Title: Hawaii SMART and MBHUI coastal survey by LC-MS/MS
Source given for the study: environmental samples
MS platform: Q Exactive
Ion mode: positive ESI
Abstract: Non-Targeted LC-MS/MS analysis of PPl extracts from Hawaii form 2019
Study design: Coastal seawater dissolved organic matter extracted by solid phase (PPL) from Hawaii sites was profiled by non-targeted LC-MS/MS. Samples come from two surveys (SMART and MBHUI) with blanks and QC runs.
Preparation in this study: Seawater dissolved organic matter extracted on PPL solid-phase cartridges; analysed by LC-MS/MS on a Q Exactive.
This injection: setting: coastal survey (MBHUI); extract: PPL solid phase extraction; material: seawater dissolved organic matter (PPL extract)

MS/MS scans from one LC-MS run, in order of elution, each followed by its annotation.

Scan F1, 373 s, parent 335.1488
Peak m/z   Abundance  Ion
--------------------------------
335.1482   100        precursor
87.0446    97         C4H7O2+
317.1387   62         C18H21O5+ (H2O lost)
317.1756   60
289.1440   54         C17H21O4+ (CH2O2 lost)
271.1334   51         C17H19O3+ (CH2O2 + H2O lost)
243.1380   43         C16H19O2+ (C2H4O4 lost)
271.1694   40
299.1647   37
171.1169   34         C13H15+
119.0859   33         C9H11+
229.1225   32         C15H17O2+
157.1011   32         C12H13+
107.0859   31         C8H11+
The ion is C18H23O6+.

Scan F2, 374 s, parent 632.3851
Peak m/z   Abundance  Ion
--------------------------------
201.1121   100        C10H17O4+
89.0603    22         C4H9O2+
245.1382   18
133.0860   13         C6H13O3+
289.1644   12
83.0861    7          C6H11+
183.1015   6          C10H15O3+
333.1913   5          C16H29O7+
111.0808   5          C7H11O+
Ion C28H58NO14+, likely [M+NH4]+ of C28H54O14; structure open.
Structure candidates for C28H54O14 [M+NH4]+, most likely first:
  13% O=C(CCCCCCC(=O)OCCOCCOCCOCCOCCO)OCCOCCOCCOCCOCCO (in silico)
  6% O=C(O)CCCCCCC(=O)OCCOCCOCCOCCOCCOCCOCCOCCOCCOCCO (in silico)
  81% not listed

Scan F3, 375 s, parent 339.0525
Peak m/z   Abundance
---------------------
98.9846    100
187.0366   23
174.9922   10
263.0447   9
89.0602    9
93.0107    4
No confident match or formula.

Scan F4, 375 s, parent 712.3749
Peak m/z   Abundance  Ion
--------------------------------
237.0757   100        C12H13O5+
193.0496   75         C10H9O4+
89.0603    43         C4H9O2+
281.1019   27         C14H17O6+
133.0860   22         C6H13O3+
149.0232   20         C8H5O3+
325.1273   7
369.1564   5          C18H25O8+
87.0447    5          C4H7O2+
177.1125   4          C8H17O4+
Ion C32H58NO16+, likely [M+NH4]+ of C32H54O16; structure open. Class: Benzene and substituted derivatives.
Structure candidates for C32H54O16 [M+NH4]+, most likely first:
  9% O=C(OCCOCCOCCOCCOCCOCCO)c1ccccc1C(=O)OCCOCCOCCOCCOCCOCCO (in silico)
  3% O=C(OCCOCCOCCOCCOCCOCCO)c1ccc(C(=O)OCCOCCOCCOCCOCCOCCO)cc1 (in silico)
  88% not listed

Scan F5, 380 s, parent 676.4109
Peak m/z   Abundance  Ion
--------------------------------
201.1122   100        C10H17O4+
89.0603    27         C4H9O2+
245.1384   22         C12H21O5+
133.0861   15         C6H13O3+
289.1647   14         C14H25O6+
183.1018   9          C10H15O3+
83.0861    6          C6H11+
333.1920   6          C16H29O7+
99.0444    5          C5H7O2+
Ion C30H62NO15+, likely [M+NH4]+ of C30H58O15; structure open.
Structure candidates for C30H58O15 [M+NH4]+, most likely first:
  7% O=C(O)CCCCCCC(=O)OCCOCCOCCOCCOCCOCCOCCOCCOCCOCCOCCO (in silico)
  4% O=C(CCCCCCC(=O)OCCOCCOCCOCCOCCOCCO)OCCOCCOCCOCCOCCO (in silico)
  89% not listed

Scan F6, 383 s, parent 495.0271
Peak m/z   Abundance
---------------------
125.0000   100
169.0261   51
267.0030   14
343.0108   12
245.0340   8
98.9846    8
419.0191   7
No confident match or formula.

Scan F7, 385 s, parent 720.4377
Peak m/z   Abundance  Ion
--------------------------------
201.1122   100        C10H17O4+
89.0603    33         C4H9O2+
245.1381   22
133.0860   18         C6H13O3+
289.1649   12         C14H25O6+
183.1019   9          C10H15O3+
83.0861    8          C6H11+
87.0448    7          C4H7O2+
333.1919   6          C16H29O7+
111.0810   5          C7H11O+
227.1279   4          C12H19O4+
Ion C32H66NO16+, likely [M+NH4]+ of C32H62O16; structure open.
Structure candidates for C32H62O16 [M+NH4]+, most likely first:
  8% O=C(CCCCCCC(=O)OCCOCCOCCOCCOCCOCCO)OCCOCCOCCOCCOCCOCCO (in silico)
  8% O=C(O)CCCCCCC(=O)OCCOCCOCCOCCOCCOCCOCCOCCOCCOCCOCCOCCO (in silico)
  84% not listed

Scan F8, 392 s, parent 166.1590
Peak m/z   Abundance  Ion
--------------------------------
166.1591   100        precursor
81.0705    11         C6H9+ (C5H11N lost)
93.0703    9          C7H9+ (C4H11N lost)
149.1326   8          C11H17+ (NH3 lost)
107.0859   8          C8H11+ (C3H9N lost)
96.0812    7          C6H10N+ (C5H10 lost)
110.0969   6          C7H12N+ (C4H8 lost)
121.1015   6          C9H13+ (C2H7N lost)
79.0548    5          C6H7+ (C5H13N lost)
120.0808   5
95.0859    5          C7H11+ (C4H9N lost)
82.0658    5          C5H8N+ (C6H12 lost)
120.0892   4
110.0603   4
The ion is C11H20N+. May be an in-source fragment.

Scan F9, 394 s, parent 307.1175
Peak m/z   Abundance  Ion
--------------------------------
217.0495   100        C12H9O4+ (C4H10O2 lost)
289.1070   36
307.1180   15         precursor
Ion C16H19O6+, likely [M+H]+ of C16H18O6; structure open.

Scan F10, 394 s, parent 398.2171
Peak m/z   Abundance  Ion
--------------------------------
363.1806   100        C20H27O6+ (H2O + NH3 lost)
345.1698   73         C20H25O5+ (2 H2O + NH3 lost)
317.1746   62
363.1422   57
381.1487   44
335.1479   43
335.1853   37         C19H27O5+ (CH5NO2 lost)
381.1967   37
299.1641   33
317.1378   32
131.0704   31         C6H11O3+
321.1694   29
289.1428   24
271.1695   24         C18H23O2+
Ion C20H32NO7+, likely [M+NH4]+ of C20H28O7; structure open.

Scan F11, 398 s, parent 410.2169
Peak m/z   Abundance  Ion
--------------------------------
375.1816   100        C21H27O6+ (H2O + NH3 lost)
329.1751   69         C20H25O4+ (CH7NO3 lost)
357.1699   65         C21H25O5+ (2 H2O + NH3 lost)
375.1427   62
347.1488   56
393.1964   52
393.1450   49
347.1867   44         C20H27O5+ (CH5NO2 lost)
311.1646   34         C20H23O3+ (CH9NO4 lost)
315.1598   31         C19H23O4+ (C2H9NO3 lost)
283.1696   31         C19H23O2+
339.1591   27         C21H23O4+ (H9NO3 lost)
159.1168   26         C12H15+
119.0858   26         C9H11+
Ion C21H32NO7+, likely [M+NH4]+ of C21H28O7; structure open.

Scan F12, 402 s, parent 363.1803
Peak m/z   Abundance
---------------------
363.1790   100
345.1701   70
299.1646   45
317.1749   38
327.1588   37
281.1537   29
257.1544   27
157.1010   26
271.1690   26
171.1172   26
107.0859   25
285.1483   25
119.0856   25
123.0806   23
Unassigned.

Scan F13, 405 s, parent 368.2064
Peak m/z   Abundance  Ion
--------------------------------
333.1697   100        C19H25O5+ (H2O + NH3 lost)
351.1802   77
287.1643   60         C18H23O3+ (CH7NO3 lost)
315.1591   51         C19H23O4+ (2 H2O + NH3 lost)
305.1749   39         C18H25O4+ (CH5NO2 lost)
269.1536   30         C18H21O2+ (CH9NO4 lost)
333.1327   27
305.1382   25
259.1690   24
351.1429   23
368.2110   19         precursor
245.1536   18         C16H21O2+
291.1589   17
273.1484   17
Ion C19H30NO6+, likely [M+NH4]+ of C19H26O6; structure open.

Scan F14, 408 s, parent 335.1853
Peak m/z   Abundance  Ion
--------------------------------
335.1851   100        precursor
317.1752   71         C19H25O4+ (H2O lost)
317.1380   54
299.1648   47         C19H23O3+ (2 H2O lost)
271.1695   43         C18H23O2+ (CH2O2 + H2O lost)
243.1379   43         C16H19O2+ (C3H8O3 lost)
289.1438   41         C17H21O4+ (C2H6O lost)
119.0856   39         C9H11+
271.1331   38         C17H19O3+ (C2H8O2 lost)
157.1013   34         C12H13+
133.1012   34         C10H13+
171.1172   34         C13H15+
95.0860    33         C7H11+
107.0859   33         C8H11+
The ion is C19H27O5+.

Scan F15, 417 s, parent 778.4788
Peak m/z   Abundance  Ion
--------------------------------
215.1278   100        C11H19O4+
89.0602    27         C4H9O2+
133.0860   16         C6H13O3+
259.1541   15         C13H23O5+
303.1804   10         C15H27O6+
125.0961   7          C8H13O+
97.1016    7          C7H13+
87.0448    4          C4H7O2+
Ion C35H72NO17+, likely [M+NH4]+ of C35H68O17; structure open.
Structure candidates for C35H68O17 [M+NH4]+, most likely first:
  22% O=C(O)CCCCCCCC(=O)OCCOCCOCCOCCOCCOCCOCCOCCOCCOCCOCCOCCOCCO (in silico)
  78% not listed

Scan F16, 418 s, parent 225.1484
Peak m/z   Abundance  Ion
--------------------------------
109.1015   100        C8H13+
207.1378   48         C13H19O2+ (H2O lost)
121.1013   40         C9H13+
149.0962   39         C10H13O+ (C3H8O2 lost)
225.1485   37         precursor
165.0910   34         C10H13O2+ (C3H8O lost)
147.1168   30         C11H15+ (C2H6O3 lost)
107.0860   29         C8H11+
189.1273   28         C13H17O+ (2 H2O lost)
119.0858   23         C9H11+
165.1274   22         C11H17O+ (C2H4O2 lost)
161.1323   21         C12H17+ (CH2O2 + H2O lost)
95.0861    19         C7H11+
93.0704    17         C7H9+
Ion C13H21O3+, likely [M+H]+ of C13H20O3; structure open.

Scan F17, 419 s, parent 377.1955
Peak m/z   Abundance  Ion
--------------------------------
377.1958   100        precursor
359.1872   58         C21H27O5+ (H2O lost)
107.0859   42         C8H11+
121.1012   40         C9H13+
341.1753   37         C21H25O4+ (2 H2O lost)
313.1809   36         C20H25O3+ (CH2O2 + H2O lost)
119.0857   35         C9H11+
105.0702   34         C8H9+
133.1013   33         C10H13+
359.1466   33
157.1013   32         C12H13+
171.1169   32         C13H15+
331.1880   32
95.0862    32         C7H11+
Ion C21H29O6+, likely [M+H]+ of C21H28O6; structure open.
Structure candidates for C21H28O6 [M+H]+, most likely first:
  6% picrasin B, COC1=C(C)C2CC(=O)OC3CC4C(C)CC(O)C(=O)C4(C)C(C1=O)C32C
  4% COC1=CC(C)C2CC3OC(=O)CC4C(C)C(=O)C(O)C(C2(C)C1=O)C34C
  90% not listed

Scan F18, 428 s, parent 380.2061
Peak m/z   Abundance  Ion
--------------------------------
363.1807   100        C20H27O6+ (NH3 lost)
345.1694   97
317.1750   53         C19H25O4+ (CH5NO2 lost)
299.1646   52         C19H23O3+ (CH7NO3 lost)
327.1593   51         C20H23O4+ (2 H2O + NH3 lost)
380.2089   32         precursor
271.1694   25         C18H23O2+
281.1545   23         C19H21O2+ (CH9NO4 lost)
95.0859    18         C7H11+
257.1531   17
363.1425   17
107.0861   17         C8H11+
157.1013   16         C12H13+
185.1319   16
Ion C20H30NO6+, likely [M+NH4]+ of C20H26O6; structure open.

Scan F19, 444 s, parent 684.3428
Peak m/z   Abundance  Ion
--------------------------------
155.0703   100        C8H11O3+
217.1071   64         C10H17O5+
173.0809   57         C8H13O4+
433.2070   40         C20H33O10+
111.0444   19         C6H7O2+
389.1801   14
649.3062   12
261.1332   11         C12H21O6+
83.0498    8          C5H7O+
89.0604    6          C4H9O2+
129.0549   5          C6H9O3+
345.1531   5
127.0756   4          C7H11O2+
Ion C30H54NO16+, likely [M+NH4]+ of C30H50O16; structure open. Class: Carboxylic acids and derivatives.

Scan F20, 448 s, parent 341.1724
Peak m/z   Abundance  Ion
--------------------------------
89.0602    100
139.0154   36
145.1223   32         C8H17O2+
341.1728   22         precursor
154.1225   13
95.0861    11         C7H11+
197.0576   11         C11H10NaO2+
93.0703    10         C7H9+
98.9844    9
107.0859   9          C8H11+
109.1014   9          C8H13+
121.1016   8          C9H13+
81.0704    8          C6H9+
133.1008   8          C10H13+
The ion is C19H26NaO4+. Another ion of the same compound would help confirm this.

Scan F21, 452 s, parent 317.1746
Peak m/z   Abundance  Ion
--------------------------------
317.1740   100        precursor
299.1652   46         C19H23O3+ (H2O lost)
271.1701   37         C18H23O2+ (CH2O2 lost)
133.1014   28         C10H13+
119.0858   28         C9H11+
229.1335   27
105.0703   25         C8H9+
197.1326   25         C15H17+
95.0861    24         C7H11+
299.1303   24
107.0858   24         C8H11+
81.0705    23         C6H9+
157.1012   23         C12H13+
93.0703    22         C7H9+
The ion is C19H25O4+.

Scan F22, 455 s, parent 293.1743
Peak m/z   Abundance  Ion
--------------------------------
293.1746   100        precursor
275.1647   89         C17H23O3+ (H2O lost)
81.0705    62         C6H9+
200.1363   56
145.1011   55         C11H13+
229.1588   54         C16H21O+ (CH2O2 + H2O lost)
119.0857   53         C9H11+
95.0859    53         C7H11+
159.1169   49         C12H15+
257.1532   48
107.0861   46         C8H11+
247.1692   45         C16H23O2+ (CH2O2 lost)
121.1017   44         C9H13+
133.1011   44         C10H13+
The ion is C17H25O4+.

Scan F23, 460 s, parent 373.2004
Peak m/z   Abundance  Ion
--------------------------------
373.2032   100        precursor
355.1914   34         C22H27O4+ (H2O lost)
107.0860   33         C8H11+
109.0653   32         C7H9O+
145.1015   30         C11H13+
105.0702   30         C8H9+
157.1015   29         C12H13+
119.0861   28         C9H11+
135.0807   26         C9H11O+
327.1968   26         C21H27O3+ (CH2O2 lost)
109.1017   26         C8H13+
121.1017   26         C9H13+
81.0705    25         C6H9+
93.0705    25         C7H9+
The ion is C22H29O5+.

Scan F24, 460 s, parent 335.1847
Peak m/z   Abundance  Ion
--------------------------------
335.1846   100        precursor
317.1751   66         C19H25O4+ (H2O lost)
95.0860    52         C7H11+
101.0601   48         C5H9O2+
271.1694   47         C18H23O2+ (CH2O2 + H2O lost)
317.2117   46
121.1014   45         C9H13+
119.0857   45         C9H11+
107.0859   43         C8H11+
299.1641   43
289.1797   41
173.1326   40         C13H17+
93.0705    40         C7H9+
133.1013   39         C10H13+
The ion is C19H27O5+.

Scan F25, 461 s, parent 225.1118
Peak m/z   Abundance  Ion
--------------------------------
149.0598   100        C9H9O2+ (C3H8O2 lost)
105.0339   44         C7H5O+
161.1325   8
121.1014   8          C9H13+
95.0860    7          C7H11+
119.0857   5          C9H11+
207.1377   5
81.0705    5          C6H9+
133.1013   4          C10H13+ (C2H4O4 lost)
95.0497    4          C6H7O+
Ion C12H17O4+, likely [M+H]+ of C12H16O4; structure open.
Structure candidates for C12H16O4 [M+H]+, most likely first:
  48% 2-(2-methoxyethoxy)ethyl benzoate, COCCOCCOC(=O)c1ccccc1
  52% not listed

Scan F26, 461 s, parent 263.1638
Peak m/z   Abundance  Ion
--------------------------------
263.1643   100        precursor
245.1537   55         C16H21O2+ (H2O lost)
245.1171   38
203.1066   31         C13H15O2+ (C3H8O lost)
107.0859   26         C8H11+
217.1228   26         C14H17O2+ (C2H6O lost)
119.0859   25         C9H11+
133.1012   23         C10H13+
203.1436   23         C14H19O+ (C2H4O2 lost)
157.1012   23         C12H13+
93.0705    23         C7H9+
161.0960   22         C11H13O+
171.1169   21         C13H15+ (C3H8O3 lost)
217.1584   20         C15H21O+ (CH2O2 lost)
The ion is C16H23O3+.

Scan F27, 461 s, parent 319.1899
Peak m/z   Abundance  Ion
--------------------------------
319.1904   100        precursor
301.1801   84         C19H25O3+ (H2O lost)
301.1435   59
145.1014   53         C11H13+
157.1011   51         C12H13+
107.0861   50         C8H11+
273.1486   50         C17H21O3+ (C2H6O lost)
159.1170   49         C12H15+
255.1383   47         C17H19O2+ (C2H8O2 lost)
185.1326   47         C14H17+
105.0703   45         C8H9+
171.1169   45         C13H15+
133.1013   44         C10H13+
283.1696   41         C19H23O2+ (2 H2O lost)
The ion is C19H27O4+.

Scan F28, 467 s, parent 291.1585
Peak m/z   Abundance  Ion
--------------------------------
291.1594   100        precursor
273.1488   52         C17H21O3+ (H2O lost)
245.1536   51         C16H21O2+ (CH2O2 lost)
185.1322   39         C14H17+
95.0498    36         C6H7O+
159.1169   35         C12H15+
95.0862    35         C7H11+
145.1014   34         C11H13+
105.0703   33         C8H9+
171.1166   33         C13H15+
119.0859   32         C9H11+
227.1433   32         C16H19O+ (CH2O2 + H2O lost)
273.1822   31
107.0859   31         C8H11+
The ion is C17H23O4+.

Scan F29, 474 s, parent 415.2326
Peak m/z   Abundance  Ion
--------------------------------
125.0964   100        C8H13O+
97.1017    85         C7H13+
189.1122   60         C9H17O4+
227.1272   48
415.2279   44
107.0861   35         C8H11+
135.0808   23         C9H11O+
171.1019   21         C9H15O3+
83.0861    20         C6H11+
81.0706    19         C6H9+
93.0706    15         C7H9+
79.0550    14         C6H7+
105.0705   14         C8H9+
119.0859   13         C9H11+
The ion is C21H35O8+.

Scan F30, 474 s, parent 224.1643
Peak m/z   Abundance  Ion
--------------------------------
224.1646   100        precursor
206.1540   71         C13H20NO+ (H2O lost)
164.1069   25         C10H14NO+ (C3H8O lost)
178.1219   5
163.0993   5
152.1073   4          C9H14NO+ (C4H8O lost)
150.0910   4          C9H12NO+ (C4H10O lost)
164.0612   3
The ion is C13H22NO2+.
